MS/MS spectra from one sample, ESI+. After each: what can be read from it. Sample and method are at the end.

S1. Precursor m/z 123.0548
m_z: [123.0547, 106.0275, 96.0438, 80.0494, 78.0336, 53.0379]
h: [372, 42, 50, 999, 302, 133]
ion: ["C6H7N2O+ precursor", null, "C5H6NO+ (loss of HCN)", "C5H6N+ (loss of HNCO)", "C5H4N+ (loss of CH3NO)", "C4H5+ (loss of C2H2N2O)"]
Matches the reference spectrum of Nicotinamide. Formula C6H6N2O, ion [M+H]+, structure N=C(O)c1cccnc1. Observed at 124 s.

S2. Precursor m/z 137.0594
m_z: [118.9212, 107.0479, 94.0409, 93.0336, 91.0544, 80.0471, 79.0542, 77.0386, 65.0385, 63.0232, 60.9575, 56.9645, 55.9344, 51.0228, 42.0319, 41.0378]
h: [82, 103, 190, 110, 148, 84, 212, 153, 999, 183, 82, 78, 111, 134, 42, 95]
ion: [null, "C7H7O+ (loss of CH2O)", "C6H6O+•", "C6H5O+ (loss of C2H4O)", "C7H7+ (loss of CH2O2)", null, "C6H7+ (loss of C2H2O2)", "C6H5+ (loss of C2H4O2)", "C5H5+ (loss of C3H4O2)", "C5H3+ (loss of C3H6O2)", null, null, null, "C4H3+ (loss of C4H6O2)", null, "C3H5+ (loss of C5H4O2)"]
Composition C8H9O2+; not identified further. Observed at 130 s.

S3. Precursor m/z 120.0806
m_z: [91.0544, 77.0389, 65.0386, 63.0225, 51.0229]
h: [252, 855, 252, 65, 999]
ion: ["C7H7+ (loss of CH3N)", "C6H5+ (loss of C2H5N)", "C5H5+ (loss of C3H5N)", "C5H3+ (loss of C3H7N)", "C4H3+ (loss of C4H7N)"]
Composition C8H10N+; not identified further. Observed at 134 s.

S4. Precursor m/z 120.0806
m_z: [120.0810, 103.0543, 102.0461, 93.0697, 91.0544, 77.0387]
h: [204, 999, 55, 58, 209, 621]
ion: ["C8H10N+ precursor", "C8H7+ (loss of NH3)", null, "C7H9+ (loss of HCN)", "C7H7+ (loss of CH3N)", "C6H5+ (loss of C2H5N)"]
Composition C8H10N+; not identified further. Observed at 135 s.

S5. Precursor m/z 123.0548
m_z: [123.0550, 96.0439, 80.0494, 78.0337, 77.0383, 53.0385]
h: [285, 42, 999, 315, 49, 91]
ion: ["C6H7N2O+ precursor", "C5H6NO+ (loss of HCN)", "C5H6N+ (loss of HNCO)", "C5H4N+ (loss of CH3NO)", null, "C4H5+ (loss of C2H2N2O)"]
Neutral formula C6H6N2O ([M+H]+); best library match Nicotinamide, SMILES N=C(O)c1cccnc1. Compound class: Pyridines and derivatives. Observed at 127 s.

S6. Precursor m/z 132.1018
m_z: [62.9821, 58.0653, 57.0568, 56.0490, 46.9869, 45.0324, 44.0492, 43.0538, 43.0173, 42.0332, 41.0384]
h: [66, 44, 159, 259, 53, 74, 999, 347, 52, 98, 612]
ion: [null, "C3H8N+ (loss of C3H6O2)", null, "C3H6N+ (loss of C3H8O2)", null, "C2H5O+ (loss of C4H9NO)", "C2H6N+ (loss of C4H8O2)", "C3H7+ (loss of C3H7NO2)", "C2H3O+ (loss of C4H11NO)", "C2H4N+ (loss of C4H10O2)", "C3H5+ (loss of C3H9NO2)"]
Ion C6H14NO2+, likely [M+H]+ of C6H13NO2; structure open. Class: Carboxylic acids and derivatives. Observed at 127 s.
Possible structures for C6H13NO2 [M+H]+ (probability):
  0.40 Leucine, CC(C)CC(N)C(=O)O
  0.20 Isoleucine, CCC(C)C(N)C(=O)O
  0.40 not listed

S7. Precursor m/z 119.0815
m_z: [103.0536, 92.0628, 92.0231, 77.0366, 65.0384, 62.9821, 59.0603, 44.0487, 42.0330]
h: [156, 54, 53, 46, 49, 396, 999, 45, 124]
ion: [null, null, null, null, null, null, "C2H7N2+ (loss of C2H4O2)", "C2H6N+ (loss of C2H5NO2)", "C2H4N+ (loss of C2H7NO2)"]
Composition C4H11N2O2+; not identified further. Observed at 133 s.

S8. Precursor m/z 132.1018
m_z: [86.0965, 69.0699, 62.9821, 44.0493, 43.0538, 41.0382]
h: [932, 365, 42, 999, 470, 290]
ion: ["C5H12N+ (loss of CH2O2)", "C5H9+ (loss of CH5NO2)", null, "C2H6N+ (loss of C4H8O2)", "C3H7+ (loss of C3H7NO2)", "C3H5+ (loss of C3H9NO2)"]
C6H13NO2, [M+H]+: Leucine or an isomer (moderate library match). CC(C)CC(N)C(=O)O The isomer Isoleucine (CCC(C)C(N)C(=O)O) fits about as well. Compound class: Organic acids and derivatives > Carboxylic acids and derivatives. Observed at 127 s.

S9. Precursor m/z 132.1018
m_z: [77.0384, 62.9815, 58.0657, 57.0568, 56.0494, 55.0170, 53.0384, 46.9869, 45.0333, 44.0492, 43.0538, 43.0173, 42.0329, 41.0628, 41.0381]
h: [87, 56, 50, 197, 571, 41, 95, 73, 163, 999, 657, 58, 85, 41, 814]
ion: [null, null, "C3H8N+ (loss of C3H6O2)", null, "C3H6N+ (loss of C3H8O2)", "C3H3O+ (loss of C3H11NO)", "C4H5+ (loss of C2H9NO2)", null, "C2H5O+ (loss of C4H9NO)", "C2H6N+ (loss of C4H8O2)", "C3H7+ (loss of C3H7NO2)", "C2H3O+ (loss of C4H11NO)", "C2H4N+ (loss of C4H10O2)", null, "C3H5+ (loss of C3H9NO2)"]
Ion C6H14NO2+, likely [M+H]+ of C6H13NO2; structure open. Observed at 128 s.
Possible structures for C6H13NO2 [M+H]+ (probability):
  0.40 Leucine, CC(C)CC(N)C(=O)O
  0.20 Isoleucine, CCC(C)C(N)C(=O)O
  0.40 not listed

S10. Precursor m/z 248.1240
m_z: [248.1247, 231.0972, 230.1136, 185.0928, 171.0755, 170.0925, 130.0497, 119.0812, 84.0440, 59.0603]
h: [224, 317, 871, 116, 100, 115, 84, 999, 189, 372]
ion: ["C9H18N3O5+ precursor", "C9H15N2O5+ (loss of NH3)", "C9H16N3O4+ (loss of H2O)", null, "C7H11N2O3+ (loss of C2H7NO2)", "C7H12N3O2+ (loss of C2H6O3)", "C5H8NO3+ (loss of C4H10N2O2)", "C4H11N2O2+ (loss of C5H7NO3)", "C4H6NO+ (loss of C5H12N2O4)", "C2H7N2+ (loss of C7H11NO5)"]
Ion C9H18N3O5+, likely [M+H]+ of C9H17N3O5; structure open. Class: Carboxylic acids and derivatives. Observed at 128 s.

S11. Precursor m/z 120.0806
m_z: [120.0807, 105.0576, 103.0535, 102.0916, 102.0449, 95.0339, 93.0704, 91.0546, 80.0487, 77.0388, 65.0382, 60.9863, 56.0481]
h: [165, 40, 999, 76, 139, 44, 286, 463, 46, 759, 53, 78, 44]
ion: ["C8H10N+ precursor", null, "C8H7+ (loss of NH3)", null, null, null, "C7H9+ (loss of HCN)", "C7H7+ (loss of CH3N)", "C5H6N+ (loss of C3H4)", "C6H5+ (loss of C2H5N)", "C5H5+ (loss of C3H5N)", null, null]
Composition C8H10N+; not identified further. Observed at 132 s.

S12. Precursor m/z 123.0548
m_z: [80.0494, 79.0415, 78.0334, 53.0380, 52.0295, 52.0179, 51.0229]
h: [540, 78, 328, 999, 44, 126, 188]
ion: ["C5H6N+ (loss of HNCO)", null, "C5H4N+ (loss of CH3NO)", "C4H5+ (loss of C2H2N2O)", null, "C3H2N+ (loss of C3H5NO)", "C4H3+ (loss of C2H4N2O)"]
Nicotinamide, C6H6N2O, [M+H]+, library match (level 2). SMILES n1cccc(C(=N)O)c1 Isomers are not excluded. (Organoheterocyclic compounds > Pyridines and derivatives). Observed at 124 s.

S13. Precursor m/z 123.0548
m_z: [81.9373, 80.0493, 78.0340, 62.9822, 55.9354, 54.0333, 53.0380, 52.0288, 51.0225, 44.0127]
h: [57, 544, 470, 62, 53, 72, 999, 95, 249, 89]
ion: [null, "C5H6N+ (loss of HNCO)", "C5H4N+ (loss of CH3NO)", null, null, null, "C4H5+ (loss of C2H2N2O)", null, "C4H3+ (loss of C2H4N2O)", null]
Tentative: Nicotinamide (C6H6N2O, [M+H]+), N=C(O)c1cccnc1, or a close isomer. Observed at 127 s.

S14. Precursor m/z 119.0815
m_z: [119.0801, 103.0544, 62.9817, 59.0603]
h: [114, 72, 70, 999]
ion: ["C4H11N2O2+ precursor", null, null, "C2H7N2+ (loss of C2H4O2)"]
Composition C4H11N2O2+; not identified further. Class: Carboxylic acids and derivatives. Observed at 134 s.

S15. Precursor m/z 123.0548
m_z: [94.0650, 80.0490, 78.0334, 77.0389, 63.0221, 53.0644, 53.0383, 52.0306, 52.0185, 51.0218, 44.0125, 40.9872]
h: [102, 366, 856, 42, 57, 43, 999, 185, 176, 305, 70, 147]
ion: [null, "C5H6N+ (loss of HNCO)", "C5H4N+ (loss of CH3NO)", null, null, null, "C4H5+ (loss of C2H2N2O)", null, "C3H2N+ (loss of C3H5NO)", null, null, null]
C6H6N2O, [M+H]+: Nicotinamide or an isomer (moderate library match). c1ncccc1C(=N)O. Class: Organoheterocyclic compounds / Pyridines and derivatives. Observed at 129 s.

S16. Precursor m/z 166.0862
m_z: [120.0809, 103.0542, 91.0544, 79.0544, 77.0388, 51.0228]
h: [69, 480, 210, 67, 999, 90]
ion: ["C8H10N+ phenylalanine immonium", "C8H7+ (loss of CH5NO2)", "C7H7+ benzyl/tropylium", "C6H7+ (loss of C3H5NO2)", "C6H5+ phenyl", "C4H3+ (loss of C5H9NO2)"]
[M+H]+ of Phenylalanine (C9H11NO2); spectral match. NC(Cc1ccccc1)C(=O)O. Observed at 134 s.

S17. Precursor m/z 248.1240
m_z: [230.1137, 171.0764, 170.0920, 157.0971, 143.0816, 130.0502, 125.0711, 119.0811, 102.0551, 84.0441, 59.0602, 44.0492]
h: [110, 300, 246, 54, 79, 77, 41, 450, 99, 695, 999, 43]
ion: ["C9H16N3O4+ (loss of H2O)", "C7H11N2O3+ (loss of C2H7NO2)", "C7H12N3O2+ (loss of C2H6O3)", "C7H13N2O2+ (loss of C2H5NO3)", "C6H11N2O2+ (loss of C3H7NO3)", "C5H8NO3+ (loss of C4H10N2O2)", "C6H9N2O+ (loss of C3H9NO4)", "C4H11N2O2+ (loss of C5H7NO3)", "C4H8NO2+ (loss of C5H10N2O3)", "C4H6NO+ (loss of C5H12N2O4)", "C2H7N2+ (loss of C7H11NO5)", "C2H6N+"]
Ion C9H18N3O5+, likely [M+H]+ of C9H17N3O5; structure open. Observed at 126 s.

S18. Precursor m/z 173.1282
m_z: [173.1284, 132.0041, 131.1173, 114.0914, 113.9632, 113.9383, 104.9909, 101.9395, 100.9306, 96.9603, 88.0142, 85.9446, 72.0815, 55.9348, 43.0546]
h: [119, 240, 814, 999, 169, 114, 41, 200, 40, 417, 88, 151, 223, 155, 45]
ion: ["C8H17N2O2+ precursor", null, "C6H15N2O+ (loss of C2H2O)", "C6H12NO+ (loss of C2H5NO)", null, null, null, null, null, null, null, null, "C4H10N+ (loss of C4H7NO2)", null, "C3H7+ (loss of C5H10N2O2)"]
Ion C8H17N2O2+, likely [M+H]+ of C8H16N2O2; structure open. Class: Carboxylic acids and derivatives. Observed at 129 s.
Possible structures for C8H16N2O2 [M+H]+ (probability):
  0.46 N-(4-acetamidobutyl)acetamide, CC(=O)NCCCCNC(C)=O
  0.54 not listed

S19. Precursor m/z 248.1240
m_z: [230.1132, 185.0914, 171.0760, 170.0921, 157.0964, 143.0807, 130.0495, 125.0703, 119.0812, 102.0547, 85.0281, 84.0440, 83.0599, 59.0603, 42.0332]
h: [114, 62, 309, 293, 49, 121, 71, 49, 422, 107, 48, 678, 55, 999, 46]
ion: ["C9H16N3O4+ (loss of H2O)", "C8H13N2O3+ (loss of CH5NO2)", "C7H11N2O3+ (loss of C2H7NO2)", "C7H12N3O2+ (loss of C2H6O3)", "C7H13N2O2+ (loss of C2H5NO3)", "C6H11N2O2+ (loss of C3H7NO3)", "C5H8NO3+ (loss of C4H10N2O2)", "C6H9N2O+ (loss of C3H9NO4)", "C4H11N2O2+ (loss of C5H7NO3)", "C4H8NO2+ (loss of C5H10N2O3)", "C4H5O2+ (loss of C5H13N3O3)", "C4H6NO+ (loss of C5H12N2O4)", "C4H7N2+ (loss of C5H11NO5)", "C2H7N2+ (loss of C7H11NO5)", "C2H4N+"]
Ion C9H18N3O5+, likely [M+H]+ of C9H17N3O5; structure open. Class: Carboxylic acids and derivatives. Observed at 124 s.

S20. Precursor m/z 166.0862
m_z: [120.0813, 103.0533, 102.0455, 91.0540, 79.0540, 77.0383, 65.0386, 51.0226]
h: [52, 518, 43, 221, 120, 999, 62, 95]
ion: ["C8H10N+ phenylalanine immonium", "C8H7+ (loss of CH5NO2)", null, "C7H7+ benzyl/tropylium", "C6H7+ (loss of C3H5NO2)", "C6H5+ phenyl", "C5H5+ (loss of C4H7NO2)", "C4H3+ (loss of C5H9NO2)"]
C9H11NO2, seen as [M+H]+. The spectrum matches Phenylalanine, NC(Cc1ccccc1)C(=O)O (MSI level 2). Regioisomers cannot be ruled out by MS2. Class: Carboxylic acids and derivatives. Observed at 132 s.

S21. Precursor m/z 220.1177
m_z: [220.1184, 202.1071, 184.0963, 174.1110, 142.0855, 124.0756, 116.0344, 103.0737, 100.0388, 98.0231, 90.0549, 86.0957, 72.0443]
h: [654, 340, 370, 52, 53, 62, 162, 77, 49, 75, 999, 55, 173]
ion: ["C9H18NO5+ precursor", "C9H16NO4+ (loss of H2O)", "C9H14NO3+ (loss of 2 H2O)", null, "C7H12NO2+ (loss of C2H6O3)", "C7H10NO+ (loss of C2H8O4)", "C4H6NO3+ (loss of C5H12O2)", null, "C4H6NO2+ (loss of C5H12O3)", "C4H4NO2+ (loss of C5H14O3)", "C3H8NO2+ (loss of C6H10O3)", "C5H12N+ (loss of C4H6O5)", "C3H6NO+ (loss of C6H12O4)"]
[M+H]+ of pantothenic acid (C9H17NO5); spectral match. CC(C)(CO)C(O)C(=O)NCCC(=O)O. Compound class: Organic oxygen compounds / Organooxygen compounds. Observed at 136 s.

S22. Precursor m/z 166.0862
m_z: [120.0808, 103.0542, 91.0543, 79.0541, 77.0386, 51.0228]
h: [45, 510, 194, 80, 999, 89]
ion: ["C8H10N+ phenylalanine immonium", "C8H7+ (loss of CH5NO2)", "C7H7+ benzyl/tropylium", "C6H7+ (loss of C3H5NO2)", "C6H5+ phenyl", "C4H3+ (loss of C5H9NO2)"]
Level 2: Phenylalanine | C9H11NO2 | [M+H]+ | c1ccccc1CC(N)C(=O)O. Observed at 135 s.

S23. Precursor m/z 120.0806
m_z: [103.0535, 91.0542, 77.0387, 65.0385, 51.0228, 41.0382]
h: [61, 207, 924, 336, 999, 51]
ion: ["C8H7+ (loss of NH3)", "C7H7+ (loss of CH3N)", "C6H5+ (loss of C2H5N)", "C5H5+ (loss of C3H5N)", "C4H3+ (loss of C4H7N)", "C3H5+ (loss of C5H5N)"]
Composition C8H10N+; not identified further. Class: Benzene and substituted derivatives. Observed at 135 s.

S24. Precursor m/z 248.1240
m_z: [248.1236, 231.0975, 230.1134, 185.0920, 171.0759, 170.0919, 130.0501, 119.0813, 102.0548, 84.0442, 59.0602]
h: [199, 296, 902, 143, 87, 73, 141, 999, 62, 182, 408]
ion: ["C9H18N3O5+ precursor", "C9H15N2O5+ (loss of NH3)", "C9H16N3O4+ (loss of H2O)", "C8H13N2O3+ (loss of CH5NO2)", "C7H11N2O3+ (loss of C2H7NO2)", "C7H12N3O2+ (loss of C2H6O3)", "C5H8NO3+ (loss of C4H10N2O2)", "C4H11N2O2+ (loss of C5H7NO3)", "C4H8NO2+ (loss of C5H10N2O3)", "C4H6NO+ (loss of C5H12N2O4)", "C2H7N2+ (loss of C7H11NO5)"]
Ion C9H18N3O5+, likely [M+H]+ of C9H17N3O5; structure open. Class: Carboxylic acids and derivatives. Observed at 126 s.

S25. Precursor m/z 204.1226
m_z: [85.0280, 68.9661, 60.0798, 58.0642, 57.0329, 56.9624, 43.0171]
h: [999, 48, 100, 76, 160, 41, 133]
ion: ["C4H5O2+ acylcarnitine marker", null, "C3H10N+ protonated trimethylamine", "C3H8N+ dimethyliminium", "C3H5O+ (loss of C6H13NO3)", null, "C2H3O+ (loss of C7H15NO3)"]
Putatively Acetylcarnitine (C9H18NO4, [M]+): CC(=O)OC(CC(=O)O)C[N+](C)(C)C In shorthand, CAR 2:0. Class: Fatty Acyls. Observed at 125 s.

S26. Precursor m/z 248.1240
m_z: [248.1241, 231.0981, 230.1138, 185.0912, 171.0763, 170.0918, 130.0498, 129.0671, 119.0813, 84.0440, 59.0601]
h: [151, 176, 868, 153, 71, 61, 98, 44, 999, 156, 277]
ion: ["C9H18N3O5+ precursor", "C9H15N2O5+ (loss of NH3)", "C9H16N3O4+ (loss of H2O)", "C8H13N2O3+ (loss of CH5NO2)", "C7H11N2O3+ (loss of C2H7NO2)", "C7H12N3O2+ (loss of C2H6O3)", "C5H8NO3+ (loss of C4H10N2O2)", null, "C4H11N2O2+ (loss of C5H7NO3)", "C4H6NO+ (loss of C5H12N2O4)", "C2H7N2+ (loss of C7H11NO5)"]
Ion C9H18N3O5+, likely [M+H]+ of C9H17N3O5; structure open. Observed at 127 s.

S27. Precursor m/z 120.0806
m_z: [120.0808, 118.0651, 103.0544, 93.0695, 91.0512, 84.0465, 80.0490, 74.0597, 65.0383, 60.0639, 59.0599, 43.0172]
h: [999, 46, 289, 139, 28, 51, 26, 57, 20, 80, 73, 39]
ion: ["C8H10N+ precursor", null, "C8H7+ (loss of NH3)", "C7H9+ (loss of HCN)", null, null, "C5H6N+ (loss of C3H4)", null, "C5H5+ (loss of C3H5N)", null, null, null]
Composition C8H10N+; not identified further. Observed at 132 s.

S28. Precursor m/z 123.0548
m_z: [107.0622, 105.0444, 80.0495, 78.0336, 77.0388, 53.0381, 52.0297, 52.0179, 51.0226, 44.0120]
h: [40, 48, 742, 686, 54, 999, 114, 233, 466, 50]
ion: [null, null, "C5H6N+ (loss of HNCO)", "C5H4N+ (loss of CH3NO)", null, "C4H5+ (loss of C2H2N2O)", null, "C3H2N+ (loss of C3H5NO)", "C4H3+ (loss of C2H4N2O)", null]
C6H6N2O, seen as [M+H]+. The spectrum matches Nicotinamide, N=C(O)c1cccnc1 (MSI level 2). Observed at 126 s.

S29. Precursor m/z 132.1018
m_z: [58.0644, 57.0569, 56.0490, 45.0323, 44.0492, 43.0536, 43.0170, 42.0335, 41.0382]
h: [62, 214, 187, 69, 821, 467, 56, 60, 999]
ion: ["C3H8N+ (loss of C3H6O2)", null, "C3H6N+ (loss of C3H8O2)", null, "C2H6N+ (loss of C4H8O2)", "C3H7+ (loss of C3H7NO2)", "C2H3O+ (loss of C4H11NO)", "C2H4N+ (loss of C4H10O2)", "C3H5+ (loss of C3H9NO2)"]
Ion C6H14NO2+, likely [M+H]+ of C6H13NO2; structure open. Class: Carboxylic acids and derivatives. Observed at 126 s.
Possible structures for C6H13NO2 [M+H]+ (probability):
  0.40 Leucine, CC(C)CC(N)C(=O)O
  0.20 Isoleucine, CCC(C)C(N)C(=O)O
  0.40 not listed

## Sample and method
Organism or sample type: Aspergillus section Flavi
Mass spectrometer: Agilent Quadrupole Time-of-Flight LC/MS
Medium: Czapek yeast agar (CYA)
Material: agar culture plugs
Time: 7 days
Extract: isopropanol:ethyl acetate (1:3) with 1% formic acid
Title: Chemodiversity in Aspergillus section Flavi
